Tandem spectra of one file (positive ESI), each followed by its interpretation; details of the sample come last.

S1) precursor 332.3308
medium (5-30%):
241.2720	240.2690 [C16H34N+ loss of C7H8]	59.0686
large (above 30% of base peak):
91.0542 [C7H7+]	58.0650 [C3H8N+]	92.0575
Call: [M]+ of C23H42N: Benzyl-dimethyl-tetradecylammonium, CCCCCCCCCCCCCC[N+](C)(C)Cc1ccccc1, or an isomer much like it. Class: Benzene and substituted derivatives. Eluted at 1.4 min. Energy setting: 50.
Ranked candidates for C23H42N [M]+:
  Benzyl-dimethyl-tetradecylammonium, CCCCCCCCCCCCCC[N+](C)(C)Cc1ccccc1, p=0.94
  something else, p=0.06

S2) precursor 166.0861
small (below 5%):
83.0605
medium (5-30%):
103.0542 [C8H7+ loss of CH5NO2]	110.0713
large (above 30% of base peak):
120.0808 [C8H10N+ loss of CH2O2]
Call: Composition C9H12NO2+; not identified further. Class: Carboxylic acids and derivatives. Possibly formed in the source. Eluted at 1.4 min. Energy setting: 50.

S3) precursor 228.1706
medium (5-30%):
183.1492 [C10H19N2O+ loss of CH3NO]	138.1282 [C9H16N+ loss of C2H6N2O2]	94.0001	87.0997	161.1196	76.9718
large (above 30% of base peak):
70.0649 [C4H8N+ loss of C7H14N2O2]	211.1443 [C11H19N2O2+ loss of NH3]	84.0808 [C5H10N+ loss of C6H12N2O2]	127.0868 [C6H11N2O+ loss of C5H11NO]	72.0808 [C4H10N+ loss of C7H12N2O2]	86.0965 [C5H12N+ loss of C6H10N2O2]	112.0754 [C6H10NO+ loss of C5H12N2O]	99.0916 [C5H11N2+ loss of C6H11NO2]
Call: Composition C11H22N3O2+; not identified further. Eluted at 1.4 min. Energy setting: 50.
Ranked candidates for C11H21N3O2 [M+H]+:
  CC(C)CC1NC(=O)C(CCCN)NC1=O (in silico), p=0.07
  3-(4-aminobutyl)-6-propan-2-ylpiperazine-2,5-dione, CC(C)C1NC(=O)C(CCCCN)NC1=O (in silico), p=0.04
  something else, p=0.89

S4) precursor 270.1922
medium (5-30%):
86.0966 [C5H12N+ loss of C7H12N4O2]	225.1604	84.0807 [C5H10N+ loss of C7H14N4O2]	112.0753 [C6H10NO+ loss of C6H14N4O]	141.1027 [C7H13N2O+ loss of C5H11N3O]	113.1076 [C6H13N2+ loss of C6H11N3O2]	70.0652 [C4H8N+]	253.1654 [C12H21N4O2+ loss of NH3]	197.1643 [C11H21N2O+ loss of CH3N3O]	85.0396 [C3H5N2O+ loss of C9H19N3O]	166.1236	138.1280 [C9H16N+ loss of C3H8N4O2]	110.0606 [C6H8NO+ loss of C6H16N4O]	59.8985
large (above 30% of base peak):
211.1441 [C11H19N2O2+ loss of CH5N3]	183.1491 [C10H19N2O+ loss of C2H5N3O]	98.0599 [C5H8NO+ loss of C7H16N4O]	270.1924 [precursor]
Call: Ion C12H24N5O2+, likely [M+H]+ of C12H23N5O2; structure open. Class: Carboxylic acids and derivatives. Eluted at 1.4 min. Energy setting: 50.
Ranked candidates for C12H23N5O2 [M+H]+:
  cyclo(L-Leu-Arg), CC(C)CC1NC(=O)C(CCCNC(=N)N)NC1=O, p=0.44
  CCC(C)C1NC(=O)C(CCCNC(=N)N)NC1=O (in silico), p=0.07
  something else, p=0.49

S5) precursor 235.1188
medium (5-30%):
70.0653 [C4H8N+ loss of C7H7N3O2]	82.0528	162.1026 [C9H12N3+ loss of C2H3NO2]	207.1265	154.0738	81.0445 [C4H5N2+ loss of C7H10N2O2]	117.9800
large (above 30% of base peak):
110.0712 [C5H8N3+ loss of C6H7NO2]	235.1193 [precursor]
Call: Neutral formula C11H14N4O2 ([M+H]+); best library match Cyclo(his-pro), SMILES N12CCCC1C(=O)NC(Cc1cnc[nH]1)C2=O. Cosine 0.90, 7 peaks. Eluted at 1.4 min. Energy setting: 50.

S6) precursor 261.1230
medium (5-30%):
98.0600 [C5H8NO+ loss of C9H9NO2]	84.0446 [C4H6NO+ loss of C10H11NO2]	197.1286	68.0496 [C4H6N+ loss of C10H11NO3]	91.0548 [C7H7+ loss of C7H10N2O3]	255.2315
large (above 30% of base peak):
70.0651 [C4H8N+ loss of C10H9NO3]	120.0805 [C8H10N+ loss of C6H7NO3]	136.0760 [C8H10NO+ loss of C6H7NO2]	107.0493 [C7H7O+ loss of C7H10N2O2]
Call: Composition C14H17N2O3+; not identified further. Eluted at 1.4 min. Energy setting: 50.

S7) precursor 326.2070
small (below 5%):
279.8940	291.1993
medium (5-30%):
183.1495 [C10H19N2O+ loss of C6H9NO3]	229.1549 [C11H21N2O3+ loss of C5H7NO]	86.0963 [C5H12N+]	116.0709 [C5H10NO2+]
large (above 30% of base peak):
70.0650 [C4H8N+]
Call: Ion C16H28N3O4+, likely [M+H]+ of C16H27N3O4; structure open. Eluted at 1.4 min. Energy setting: 50.
Ranked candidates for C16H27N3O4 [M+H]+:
  Pro-Ile-Pro, CCC(C)C(NC(=O)C1CCCN1)C(=O)N1CCCC1C(=O)O, p=0.16
  Ile-Pro-Pro, CCC(C)C(N)C(=O)N1CCCC1C(=O)N1CCCC1C(=O)O, p=0.08
  Pro-Leu-Pro, CC(C)CC(NC(=O)C1CCCN1)C(=O)N1CCCC1C(=O)O, p=0.07
  something else, p=0.69

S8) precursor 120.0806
small (below 5%):
77.0383 [C6H5+ loss of C2H5N]	42.0337 [C2H4N+ loss of C6H6]
medium (5-30%):
74.0601	93.0698 [C7H9+ loss of HCN]	56.0493 [C3H6N+ loss of C5H4]	91.0543 [C7H7+ loss of CH3N]
large (above 30% of base peak):
120.0807 [precursor]	103.0541 [C8H7+ loss of NH3]
Call: Composition C8H10N+; not identified further. Eluted at 1.4 min. Energy setting: 50.

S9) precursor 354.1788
medium (5-30%):
232.7426	154.0910	148.1262
large (above 30% of base peak):
195.1486 [C11H19N2O+ loss of C4H10KNO3]	82.0652 [C5H8N+]
Call: Ion C15H29KN3O4+, likely [M+K]+ of C15H29N3O4; structure open. Another ion of the same compound would help confirm this. Eluted at 1.4 min. Energy setting: 50.

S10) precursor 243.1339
medium (5-30%):
226.1626	84.0807 [C5H10N+ loss of C6H9NO4]	98.0603 [C5H8NO+ loss of C6H11NO3]	98.0965 [C6H12N+ loss of C5H7NO4]	132.1019 [C6H14NO2+ loss of C5H5NO2]	197.1282 [C10H17N2O2+ loss of CH2O2]	70.0650 [C4H8N+ loss of C7H11NO4]	129.0662 [C5H9N2O2+ loss of C6H10O2]	96.0817	141.1022 [C7H13N2O+ loss of C4H6O3]	85.0399 [C3H5N2O+ loss of C8H14O3]	56.0496 [C3H6N+ loss of C8H13NO4]	210.8217	198.1676	119.8451	95.0796
large (above 30% of base peak):
86.0964 [C5H12N+ loss of C6H7NO4]	84.0443 [C4H6NO+ loss of C7H13NO3]
Call: Composition C11H19N2O4+; not identified further. Class: Carboxylic acids and derivatives. Eluted at 1.4 min. Energy setting: 50.

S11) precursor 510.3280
medium (5-30%):
116.0707 [C5H10NO2+]	171.1491 [C9H19N2O+]	199.1443 [C10H19N2O2+]	62.0774	476.2073	65.0529
large (above 30% of base peak):
70.0650 [C4H8N+]	72.0806 [C4H10N+]	213.1236 [C10H17N2O3+]
Call: Ion C25H44N5O6+, likely [M+H]+ of C25H43N5O6; structure open. Class: Polypeptides. Eluted at 1.4 min. Energy setting: 50.
Ranked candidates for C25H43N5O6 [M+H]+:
  CC(C)C(N)C(=O)NC(C(=O)NC(C(=O)N1CCCC1C(=O)N1CCCC1C(=O)O)C(C)C)C(C)C, p=0.53
  something else, p=0.47

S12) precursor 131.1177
medium (5-30%):
85.0842	58.0289 [C2H4NO+ loss of C4H11N]	41.0386 [C3H5+ loss of C3H10N2O]	103.0546
large (above 30% of base peak):
86.0965 [C5H12N+ loss of CH3NO]	69.0697 [C5H9+ loss of CH6N2O]	114.0916 [C6H12NO+ loss of NH3]	46.0288 [CH4NO+ loss of C5H11N]	131.1181 [precursor]
Call: Ion C6H15N2O+, likely [M+H]+ of C6H14N2O; structure open. Class: Carboxylic acids and derivatives. Eluted at 1.4 min. Energy setting: 50.
Ranked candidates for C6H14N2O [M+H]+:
  N-(5-aminopentyl)formamide, NCCCCCNC=O, p=0.45
  something else, p=0.55

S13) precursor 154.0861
small (below 5%):
81.0697 [C6H9+ loss of C2H3NO2]	80.0493 [C5H6N+ loss of C3H6O2]	126.0549 [C6H8NO2+ loss of C2H4]	79.0541 [C6H7+ loss of C2H5NO2]
medium (5-30%):
136.0757 [C8H10NO+ loss of H2O]	84.0810 [C5H10N+ loss of C3H2O2]	55.0542 [C4H7+ loss of C4H5NO2]	126.0912 [C7H12NO+ loss of CO]
large (above 30% of base peak):
154.0861 [precursor]	108.0807 [C7H10N+ loss of CH2O2]
Call: Composition C8H12NO2+; not identified further. Eluted at 1.4 min. Energy setting: 50.
Ranked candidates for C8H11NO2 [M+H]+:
  3-pyrrolidin-1-yl-2H-furan-5-one, O=C1C=C(N2CCCC2)CO1, p=0.13
  something else, p=0.87

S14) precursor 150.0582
medium (5-30%):
133.0320 [C5H9O2S+ loss of NH3]	122.0601	94.0652	102.0549 [C4H8NO2+ loss of CH4S]
large (above 30% of base peak):
56.0494 [C3H6N+ loss of C2H6O2S]	61.0106 [C2H5S+ loss of C3H7NO2]	104.0528 [C4H10NS+ loss of CH2O2]
Call: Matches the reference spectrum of Methionine. Formula C5H11NO2S, ion [M+H]+, structure CSCCC(N)C(=O)O. Compound class: Organic acids and derivatives / Carboxylic acids and derivatives. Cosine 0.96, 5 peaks. Eluted at 1.4 min. Energy setting: 50.

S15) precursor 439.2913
small (below 5%):
126.0548 [C6H8NO2+]
medium (5-30%):
229.1543 [C11H21N2O3+]	86.0964 [C5H12N+]	326.2069 [C16H28N3O4+ loss of C6H11NO]	98.0598 [C5H8NO+]	183.1488 [C10H19N2O+]
large (above 30% of base peak):
70.0650 [C4H8N+]
Call: Ion C22H39N4O5+, likely [M+H]+ of C22H38N4O5; structure open. Class: Polypeptides. Eluted at 1.4 min. Energy setting: 50.
Ranked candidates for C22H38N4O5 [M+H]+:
  CC(C)CC(N)C(=O)N1CCCC1C(=O)N1CCCC1C(=O)NC(CC(C)C)C(=O)O, p=0.04
  CCC(C)C(NC(=O)C1CCCN1C(=O)C1CCCN1C(=O)C(N)CC(C)C)C(=O)O (in silico), p=0.04
  CCC(C)C(N)C(=O)N1CCCC1C(=O)N1CCCC1C(=O)NC(C(=O)O)C(C)CC (in silico), p=0.03
  CCC(C)C(N)C(=O)N1CCCC1C(=O)N1CCCC1C(=O)NC(CC(C)C)C(=O)O (in silico), p=0.03
  something else, p=0.86

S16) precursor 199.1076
small (below 5%):
181.0777	151.0867 [C8H11N2O+ loss of CH4O2]	56.0495 [C3H6N+ loss of C6H9NO3]
medium (5-30%):
121.0762 [C7H9N2+ loss of C2H6O3]	125.0707 [C6H9N2O+ loss of C3H6O2]	153.1022 [C8H13N2O+ loss of CH2O2]	163.0872 [C9H11N2O+ loss of 2 H2O]	135.0916 [C8H11N2+ loss of CH2O2 + H2O]	69.0699 [C5H9+ loss of C4H6N2O3]	55.0541 [C4H7+ loss of C5H8N2O3]	97.0760 [C5H9N2+ loss of C4H6O3]	199.1081 [precursor]	181.0979 [C9H13N2O2+ loss of H2O]	153.1380	133.0760 [C8H9N2+ loss of CH6O3]	109.0758 [C6H9N2+ loss of C3H6O3]	108.0682	85.0761 [C4H9N2+ loss of C5H6O3]
large (above 30% of base peak):
86.0964 [C5H12N+ loss of C4H3NO3]	72.0807 [C4H10N+ loss of C5H5NO3]	70.0650 [C4H8N+ loss of C5H7NO3]
Call: Composition C9H15N2O3+; not identified further. Eluted at 1.4 min. Energy setting: 50.

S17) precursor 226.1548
medium (5-30%):
154.0737 [C7H10N2O2+•]	226.1559 [precursor]	181.0962 [C9H13N2O2+ loss of C2H7N]	181.1337 [C10H17N2O+ loss of CH3NO]	84.0449 [C4H6NO+ loss of C7H14N2O]	125.0506	70.0023	182.1057
large (above 30% of base peak):
209.1279 [C11H17N2O2+ loss of NH3]	70.0651 [C4H8N+ loss of C7H12N2O2]	125.0709 [C6H9N2O+ loss of C5H11NO]	84.0809 [C5H10N+ loss of C6H10N2O2]
Call: Ion C11H20N3O2+, likely [M+H]+ of C11H19N3O2; structure open. Eluted at 1.4 min. Energy setting: 50.
Ranked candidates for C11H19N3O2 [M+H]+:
  NCCCCC1NC(=O)C2CCCN2C1=O, p=0.30
  something else, p=0.70

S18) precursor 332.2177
medium (5-30%):
240.2685
large (above 30% of base peak):
91.0541 [C7H7+]	58.0650 [C3H8N+]
Call: Composition C15H30N3O5+; not identified further. Another ion of the same compound would help confirm this. Eluted at 1.4 min. Energy setting: 50.

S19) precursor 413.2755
medium (5-30%):
197.1285 [C10H17N2O2+]
large (above 30% of base peak):
70.0650 [C4H8N+]	72.0808 [C4H10N+]	169.1331 [C9H17N2O+]
Call: Ion C20H37N4O5+, likely [M+H]+ of C20H36N4O5; structure open. Class: Polypeptides. Eluted at 1.4 min. Energy setting: 50.
Ranked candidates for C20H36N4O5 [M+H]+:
  CC(C)C(NC(=O)C(NC(=O)C(NC(=O)C1CCCN1)C(C)C)C(C)C)C(=O)O (in silico), p=0.20
  something else, p=0.80

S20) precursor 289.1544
small (below 5%):
118.0647 [C8H8N+ loss of C8H13NO3]	105.0698 [C8H9+ loss of C8H12N2O3]	128.9309	154.0430
medium (5-30%):
120.0808 [C8H10N+ loss of C8H11NO3]	158.0598 [C10H8NO+ loss of C6H13NO2]	130.0656 [C9H8N+ loss of C7H13NO3]	243.1503
large (above 30% of base peak):
70.0651 [C4H8N+]	146.0963 [C10H12N+ loss of C6H9NO3]	192.1020 [C11H14NO2+ loss of C5H7NO]
Call: Ion C16H21N2O3+, likely [M+H]+ of C16H20N2O3; structure open. Class: Carboxylic acids and derivatives. Eluted at 1.4 min. Energy setting: 50.

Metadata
Organism: Escherichia coli
Instrument: Thermo Orbitrap Exploris 240
Time: 0 h
Dose: 4x MIC
Material: culture supernatant
Strain: clinical isolate
Data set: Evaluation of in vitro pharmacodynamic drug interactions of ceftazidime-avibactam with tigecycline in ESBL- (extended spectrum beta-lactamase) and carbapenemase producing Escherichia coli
